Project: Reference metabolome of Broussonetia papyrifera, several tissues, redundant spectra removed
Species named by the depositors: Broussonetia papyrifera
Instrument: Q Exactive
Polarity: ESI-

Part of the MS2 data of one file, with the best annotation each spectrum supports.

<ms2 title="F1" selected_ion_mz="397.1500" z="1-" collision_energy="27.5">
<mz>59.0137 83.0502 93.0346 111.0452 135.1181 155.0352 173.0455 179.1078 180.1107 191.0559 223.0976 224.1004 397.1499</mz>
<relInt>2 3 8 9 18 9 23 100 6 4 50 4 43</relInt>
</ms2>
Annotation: Composition C19H25O9-; not identified further.
Annotated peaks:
- 93.0346: C6H5O-
- 111.0452: C6H7O2-
- 135.1181: C10H15-
- 155.0352: C7H7O4-
- 173.0455: C7H9O5-
- 179.1078: C11H15O2-
- 191.0559: C7H11O6-
- 223.0976: C12H15O4-
- 397.1499: C19H25O9- (precursor)

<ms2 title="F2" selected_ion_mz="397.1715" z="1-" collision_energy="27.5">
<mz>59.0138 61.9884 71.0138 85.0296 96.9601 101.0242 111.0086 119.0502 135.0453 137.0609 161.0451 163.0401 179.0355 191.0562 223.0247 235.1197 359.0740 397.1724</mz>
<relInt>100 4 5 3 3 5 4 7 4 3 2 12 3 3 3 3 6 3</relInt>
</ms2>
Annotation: Level 4: C16H29O11-.
Annotated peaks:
- 59.0138: C2H3O2-
- 71.0138: C3H3O2-
- 101.0242: C4H5O3-
- 119.0502: C8H7O-
- 163.0401: C9H7O3-
- 397.1724: C16H29O11- (precursor)

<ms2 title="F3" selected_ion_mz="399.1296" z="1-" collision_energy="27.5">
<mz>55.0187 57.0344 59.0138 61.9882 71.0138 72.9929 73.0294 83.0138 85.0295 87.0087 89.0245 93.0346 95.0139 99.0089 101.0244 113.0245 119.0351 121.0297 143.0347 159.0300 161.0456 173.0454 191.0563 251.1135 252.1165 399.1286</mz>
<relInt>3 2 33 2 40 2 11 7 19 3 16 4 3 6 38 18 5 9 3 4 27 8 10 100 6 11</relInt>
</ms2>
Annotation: Likely formula C18H24O10 ([M-H]-, ion C18H23O10-).
Annotated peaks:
- 59.0138: C2H3O2-
- 71.0138: C3H3O2-
- 73.0294: C3H5O2-
- 83.0138: C4H3O2-
- 85.0295: C4H5O2-
- 89.0245: C3H5O3-
- 99.0089: C4H3O3-
- 101.0244: C4H5O3-
- 113.0245: C5H5O3-
- 119.0351: C4H7O4-
- 121.0297: C7H5O2-
- 161.0456: C6H9O5-
- 173.0454: C7H9O5-
- 191.0563: C7H11O6-
- 251.1135: C10H19O7-
- 399.1286: C18H23O10- (precursor)

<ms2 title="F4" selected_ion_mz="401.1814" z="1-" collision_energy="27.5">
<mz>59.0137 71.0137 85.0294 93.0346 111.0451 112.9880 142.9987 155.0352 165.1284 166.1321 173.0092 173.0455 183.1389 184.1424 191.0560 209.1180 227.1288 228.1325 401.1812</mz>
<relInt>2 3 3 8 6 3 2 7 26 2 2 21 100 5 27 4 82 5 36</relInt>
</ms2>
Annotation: Composition C19H29O9-; not identified further.
Annotated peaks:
- 93.0346: C6H5O-
- 111.0451: C6H7O2-
- 155.0352: C7H7O4-
- 165.1284: C11H17O-
- 173.0455: C7H9O5-
- 183.1389: C11H19O2-
- 191.0560: C7H11O6-
- 227.1288: C12H19O4-
- 401.1812: C19H29O9- (precursor)

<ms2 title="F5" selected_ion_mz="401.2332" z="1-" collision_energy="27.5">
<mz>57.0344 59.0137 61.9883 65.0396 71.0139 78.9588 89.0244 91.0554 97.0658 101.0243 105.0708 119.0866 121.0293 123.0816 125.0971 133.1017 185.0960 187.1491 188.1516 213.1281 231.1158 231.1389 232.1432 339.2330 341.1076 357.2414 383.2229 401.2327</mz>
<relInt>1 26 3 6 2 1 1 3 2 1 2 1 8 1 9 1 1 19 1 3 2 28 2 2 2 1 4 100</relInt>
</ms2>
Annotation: Likely formula C24H34O5 ([M-H]-, ion C24H33O5-).
Annotated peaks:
- 57.0344: C3H5O-
- 59.0137: C2H3O2-
- 65.0396: C5H5-
- 71.0139: C3H3O2-
- 89.0244: C3H5O3-
- 91.0554: C7H7-
- 97.0658: C6H9O-
- 101.0243: C4H5O3-
- 105.0708: C8H9-
- 121.0293: C7H5O2-
- 123.0816: C8H11O-
- 125.0971: C8H13O-
- 187.1491: C14H19-
- 231.1389: C15H19O2-
- 339.2330: C23H31O2-
- 383.2229: C24H31O4-
- 401.2327: C24H33O5- (precursor)

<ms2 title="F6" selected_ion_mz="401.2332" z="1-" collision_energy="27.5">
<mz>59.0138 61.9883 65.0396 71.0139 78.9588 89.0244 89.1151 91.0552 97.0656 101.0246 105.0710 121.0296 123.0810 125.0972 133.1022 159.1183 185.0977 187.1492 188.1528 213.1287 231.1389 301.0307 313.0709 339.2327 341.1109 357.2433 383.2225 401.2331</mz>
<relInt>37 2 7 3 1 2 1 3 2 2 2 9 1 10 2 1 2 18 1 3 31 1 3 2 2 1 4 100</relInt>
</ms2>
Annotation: Likely formula C24H34O5 ([M-H]-, ion C24H33O5-).
Annotated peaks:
- 59.0138: C2H3O2-
- 65.0396: C5H5-
- 71.0139: C3H3O2-
- 89.0244: C3H5O3-
- 91.0552: C7H7-
- 97.0656: C6H9O-
- 101.0246: C4H5O3-
- 105.0710: C8H9-
- 121.0296: C7H5O2-
- 125.0972: C8H13O-
- 133.1022: C10H13-
- 185.0977: C13H13O-
- 187.1492: C14H19-
- 213.1287: C15H17O-
- 231.1389: C15H19O2-
- 401.2331: C24H33O5- (precursor)

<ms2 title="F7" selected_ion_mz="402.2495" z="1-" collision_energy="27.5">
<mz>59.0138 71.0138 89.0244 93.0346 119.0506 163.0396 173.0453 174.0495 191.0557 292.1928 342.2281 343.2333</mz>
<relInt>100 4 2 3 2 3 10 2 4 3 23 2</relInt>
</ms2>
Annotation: Composition C20H36NO7-; not identified further.
Annotated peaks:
- 59.0138: C2H3O2-
- 173.0453: C7H9O5-

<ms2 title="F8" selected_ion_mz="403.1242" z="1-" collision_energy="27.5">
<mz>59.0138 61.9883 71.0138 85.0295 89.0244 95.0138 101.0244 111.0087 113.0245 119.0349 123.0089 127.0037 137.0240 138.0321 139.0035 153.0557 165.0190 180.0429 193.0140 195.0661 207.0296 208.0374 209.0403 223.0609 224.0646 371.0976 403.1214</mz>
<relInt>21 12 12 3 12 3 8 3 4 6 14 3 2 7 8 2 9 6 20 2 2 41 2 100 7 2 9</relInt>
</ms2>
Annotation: Composition C17H23O11-; not identified further.
Annotated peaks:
- 59.0138: C2H3O2-
- 71.0138: C3H3O2-
- 89.0244: C3H5O3-
- 101.0244: C4H5O3-
- 113.0245: C5H5O3-
- 119.0349: C4H7O4-
- 165.0190: C8H5O4-
- 193.0140: C9H5O5-
- 208.0374: C10H8O5-•
- 223.0609: C11H11O5-
- 403.1214: C17H23O11- (precursor)

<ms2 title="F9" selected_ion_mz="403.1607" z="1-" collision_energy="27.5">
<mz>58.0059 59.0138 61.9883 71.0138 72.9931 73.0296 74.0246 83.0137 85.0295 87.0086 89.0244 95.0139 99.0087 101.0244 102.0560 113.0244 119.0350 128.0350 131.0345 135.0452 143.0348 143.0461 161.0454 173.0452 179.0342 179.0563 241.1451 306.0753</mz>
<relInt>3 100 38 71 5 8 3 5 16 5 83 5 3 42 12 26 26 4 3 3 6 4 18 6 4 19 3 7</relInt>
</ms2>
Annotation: Ion formula probably C18H27O10-.
Annotated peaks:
- 59.0138: C2H3O2-
- 71.0138: C3H3O2-
- 72.9931: C2HO3-
- 73.0296: C3H5O2-
- 83.0137: C4H3O2-
- 85.0295: C4H5O2-
- 87.0086: C3H3O3-
- 89.0244: C3H5O3-
- 95.0139: C5H3O2-
- 101.0244: C4H5O3-
- 113.0244: C5H5O3-
- 119.0350: C4H7O4-
- 143.0348: C6H7O4-
- 161.0454: C6H9O5-
- 173.0452: C7H9O5-
- 179.0563: C6H11O6-

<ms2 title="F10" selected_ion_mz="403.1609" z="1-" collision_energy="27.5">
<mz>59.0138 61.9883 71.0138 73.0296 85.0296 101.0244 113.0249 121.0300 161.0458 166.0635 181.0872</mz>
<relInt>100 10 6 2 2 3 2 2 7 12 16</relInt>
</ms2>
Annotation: Composition C18H27O10-; not identified further.
Annotated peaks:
- 59.0138: C2H3O2-
- 71.0138: C3H3O2-
- 161.0458: C6H9O5-
- 166.0635: C9H10O3-•
- 181.0872: C10H13O3-

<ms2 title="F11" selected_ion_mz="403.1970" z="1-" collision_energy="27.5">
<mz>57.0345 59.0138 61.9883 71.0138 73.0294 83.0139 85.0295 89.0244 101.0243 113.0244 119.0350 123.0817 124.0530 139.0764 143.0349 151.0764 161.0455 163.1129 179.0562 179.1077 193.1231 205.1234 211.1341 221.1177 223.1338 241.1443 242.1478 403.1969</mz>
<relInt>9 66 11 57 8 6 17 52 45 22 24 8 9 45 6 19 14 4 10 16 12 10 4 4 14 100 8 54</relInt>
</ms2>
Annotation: Composition C19H31O9-; not identified further.
Annotated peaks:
- 57.0345: C3H5O-
- 59.0138: C2H3O2-
- 71.0138: C3H3O2-
- 73.0294: C3H5O2-
- 83.0139: C4H3O2-
- 85.0295: C4H5O2-
- 89.0244: C3H5O3-
- 101.0243: C4H5O3-
- 113.0244: C5H5O3-
- 119.0350: C4H7O4-
- 123.0817: C8H11O-
- 139.0764: C8H11O2-
- 143.0349: C6H7O4-
- 151.0764: C9H11O2-
- 161.0455: C6H9O5-
- 163.1129: C11H15O-
- 179.0562: C6H11O6-
- 179.1077: C11H15O2-
- 193.1231: C12H17O2-
- 205.1234: C13H17O2-
- 211.1341: C12H19O3-
- 223.1338: C13H19O3-
- 241.1443: C13H21O4-
- 403.1969: C19H31O9- (precursor)

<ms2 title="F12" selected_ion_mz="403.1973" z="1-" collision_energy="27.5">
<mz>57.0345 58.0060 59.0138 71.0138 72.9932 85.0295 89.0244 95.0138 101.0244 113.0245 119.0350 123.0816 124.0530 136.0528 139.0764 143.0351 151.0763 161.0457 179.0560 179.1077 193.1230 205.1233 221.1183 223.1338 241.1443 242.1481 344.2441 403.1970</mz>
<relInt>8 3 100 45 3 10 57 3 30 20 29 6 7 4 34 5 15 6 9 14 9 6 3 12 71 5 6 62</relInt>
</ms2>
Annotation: Likely formula C19H32O9 ([M-H]-, ion C19H31O9-).
Annotated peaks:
- 57.0345: C3H5O-
- 59.0138: C2H3O2-
- 71.0138: C3H3O2-
- 85.0295: C4H5O2-
- 89.0244: C3H5O3-
- 101.0244: C4H5O3-
- 113.0245: C5H5O3-
- 119.0350: C4H7O4-
- 123.0816: C8H11O-
- 139.0764: C8H11O2-
- 143.0351: C6H7O4-
- 151.0763: C9H11O2-
- 161.0457: C6H9O5-
- 179.0560: C6H11O6-
- 179.1077: C11H15O2-
- 193.1230: C12H17O2-
- 205.1233: C13H17O2-
- 223.1338: C13H19O3-
- 241.1443: C13H21O4-
- 403.1970: C19H31O9- (precursor)

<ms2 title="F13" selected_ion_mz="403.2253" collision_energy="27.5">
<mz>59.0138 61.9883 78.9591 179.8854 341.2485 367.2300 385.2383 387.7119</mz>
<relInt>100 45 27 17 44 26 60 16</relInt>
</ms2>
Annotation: No confident match or formula.

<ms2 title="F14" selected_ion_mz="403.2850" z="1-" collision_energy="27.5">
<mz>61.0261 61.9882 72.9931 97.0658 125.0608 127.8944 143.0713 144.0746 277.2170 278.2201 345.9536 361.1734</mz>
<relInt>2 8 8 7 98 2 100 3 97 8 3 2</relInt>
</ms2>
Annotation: Composition C25H39O4-; not identified further.
Annotated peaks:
- 72.9931: C2HO3-
- 97.0658: C6H9O-
- 125.0608: C7H9O2-
- 143.0713: C7H11O3-

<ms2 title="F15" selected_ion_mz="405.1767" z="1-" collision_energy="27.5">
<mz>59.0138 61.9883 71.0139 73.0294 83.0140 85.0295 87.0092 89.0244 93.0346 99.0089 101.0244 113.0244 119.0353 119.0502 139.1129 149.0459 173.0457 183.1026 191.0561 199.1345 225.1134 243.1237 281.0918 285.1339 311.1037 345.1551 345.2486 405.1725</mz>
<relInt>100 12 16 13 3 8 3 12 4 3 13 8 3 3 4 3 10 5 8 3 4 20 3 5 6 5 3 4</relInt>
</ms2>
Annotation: Composition C18H29O10-; not identified further.
Annotated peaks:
- 59.0138: C2H3O2-
- 71.0139: C3H3O2-
- 73.0294: C3H5O2-
- 85.0295: C4H5O2-
- 89.0244: C3H5O3-
- 93.0346: C6H5O-
- 101.0244: C4H5O3-
- 113.0244: C5H5O3-
- 173.0457: C7H9O5-
- 183.1026: C10H15O3-
- 191.0561: C7H11O6-
- 243.1237: C12H19O5-

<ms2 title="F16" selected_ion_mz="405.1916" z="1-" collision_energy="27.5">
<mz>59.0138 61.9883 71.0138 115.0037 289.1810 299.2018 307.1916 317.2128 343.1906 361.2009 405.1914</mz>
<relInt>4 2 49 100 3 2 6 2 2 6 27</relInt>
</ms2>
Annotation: Likely formula C22H30O7 ([M-H]-, ion C22H29O7-).
Annotated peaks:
- 59.0138: C2H3O2-
- 71.0138: C3H3O2-
- 115.0037: C4H3O4-
- 307.1916: C18H27O4-
- 405.1914: C22H29O7- (precursor)

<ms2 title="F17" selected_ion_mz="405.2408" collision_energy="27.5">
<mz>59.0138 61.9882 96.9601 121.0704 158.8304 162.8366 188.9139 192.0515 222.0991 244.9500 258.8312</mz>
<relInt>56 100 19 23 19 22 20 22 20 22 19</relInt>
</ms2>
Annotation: Not annotated.

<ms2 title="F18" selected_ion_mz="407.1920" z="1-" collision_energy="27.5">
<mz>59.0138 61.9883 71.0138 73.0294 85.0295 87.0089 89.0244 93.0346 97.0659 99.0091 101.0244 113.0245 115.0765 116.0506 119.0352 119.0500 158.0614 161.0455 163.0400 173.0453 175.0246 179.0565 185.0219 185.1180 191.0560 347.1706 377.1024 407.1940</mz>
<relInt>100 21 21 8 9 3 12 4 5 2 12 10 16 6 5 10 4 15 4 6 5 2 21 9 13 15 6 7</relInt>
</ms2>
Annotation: Composition C18H31O10-; not identified further.
Annotated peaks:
- 59.0138: C2H3O2-
- 71.0138: C3H3O2-
- 73.0294: C3H5O2-
- 85.0295: C4H5O2-
- 89.0244: C3H5O3-
- 97.0659: C6H9O-
- 101.0244: C4H5O3-
- 113.0245: C5H5O3-
- 115.0765: C6H11O2-
- 119.0352: C4H7O4-
- 119.0500: C8H7O-
- 161.0455: C6H9O5-
- 163.0400: C9H7O3-
- 173.0453: C7H9O5-
- 175.0246: C6H7O6-
- 185.1180: C10H17O3-
- 191.0560: C7H11O6-
- 407.1940: C18H31O10- (precursor)

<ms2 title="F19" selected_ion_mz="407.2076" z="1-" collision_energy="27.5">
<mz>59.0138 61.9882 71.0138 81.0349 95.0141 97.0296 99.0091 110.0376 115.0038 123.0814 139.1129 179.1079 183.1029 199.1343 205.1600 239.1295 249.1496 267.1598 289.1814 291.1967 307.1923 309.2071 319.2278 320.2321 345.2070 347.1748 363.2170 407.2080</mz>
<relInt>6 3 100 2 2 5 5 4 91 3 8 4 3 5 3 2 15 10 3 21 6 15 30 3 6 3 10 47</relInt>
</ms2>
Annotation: Composition C22H31O7-; not identified further.
Annotated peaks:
- 59.0138: C2H3O2-
- 71.0138: C3H3O2-
- 97.0296: C5H5O2-
- 99.0091: C4H3O3-
- 115.0038: C4H3O4-
- 139.1129: C9H15O-
- 179.1079: C11H15O2-
- 199.1343: C11H19O3-
- 249.1496: C15H21O3-
- 291.1967: C18H27O3-
- 307.1923: C18H27O4-
- 309.2071: C18H29O4-
- 407.2080: C22H31O7- (precursor)

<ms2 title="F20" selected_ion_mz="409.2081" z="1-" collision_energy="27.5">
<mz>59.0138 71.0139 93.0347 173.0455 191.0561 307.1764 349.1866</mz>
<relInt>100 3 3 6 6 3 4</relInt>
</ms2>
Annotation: Ion formula probably C18H33O10-.
Annotated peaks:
- 59.0138: C2H3O2-
- 173.0455: C7H9O5-
- 191.0561: C7H11O6-
